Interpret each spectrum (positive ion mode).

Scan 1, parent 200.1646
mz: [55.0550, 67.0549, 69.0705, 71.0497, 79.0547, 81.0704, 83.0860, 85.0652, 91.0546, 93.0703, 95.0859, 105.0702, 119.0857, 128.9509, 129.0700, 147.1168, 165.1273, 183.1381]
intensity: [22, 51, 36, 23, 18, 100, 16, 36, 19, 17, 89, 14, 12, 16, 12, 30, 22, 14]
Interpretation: Tentative composition C11H22NO2+. Confidence 0.85. It comes off at 2.5 min.

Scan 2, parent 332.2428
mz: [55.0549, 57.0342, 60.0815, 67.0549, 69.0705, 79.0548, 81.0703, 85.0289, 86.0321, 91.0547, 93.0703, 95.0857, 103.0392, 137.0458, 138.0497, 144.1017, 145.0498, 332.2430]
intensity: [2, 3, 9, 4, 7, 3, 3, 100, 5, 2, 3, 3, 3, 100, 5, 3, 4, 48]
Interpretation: Peaks explained: 137.0458 C4H9O5+, 85.0289 C4H5O2+, 69.0705 C5H9+, 60.0815 C3H10N+. Fragments are those of a acylcarnitine. Mass fits CAR 10:0;O, C17H33NO5, as [M+H]+. It comes off at 2.4 min.

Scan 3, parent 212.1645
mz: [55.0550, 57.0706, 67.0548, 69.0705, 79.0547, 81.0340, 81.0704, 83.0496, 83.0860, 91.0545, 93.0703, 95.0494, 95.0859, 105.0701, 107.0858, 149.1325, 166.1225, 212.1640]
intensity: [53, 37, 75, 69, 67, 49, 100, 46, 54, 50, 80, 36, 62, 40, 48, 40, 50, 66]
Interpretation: Fragment formulas: 93.0703 C7H9+, 81.0704 C6H9+, 69.0705 C5H9+, 67.0548 C5H7+. The ion is C12H22NO2+. Confidence 1.00. It comes off at 2.5 min.
Structure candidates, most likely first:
12-amino-12-oxododecanoic acid, NC(=O)CCCCCCCCCCC(=O)O as [M+H-H2O]+ (in silico), p=0.06
azacyclotridecane-2,13-dione, O=C1CCCCCCCCCCC(=O)N1 as [M+H]+, p=0.06
other, p=0.88

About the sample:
Source: Mus musculus
MS platform: Q Exactive
This injection: extract: dichloromethane-methanol (3:1); method: C8 column, positive mode, Q Exactive; material: heart slices
Dataset: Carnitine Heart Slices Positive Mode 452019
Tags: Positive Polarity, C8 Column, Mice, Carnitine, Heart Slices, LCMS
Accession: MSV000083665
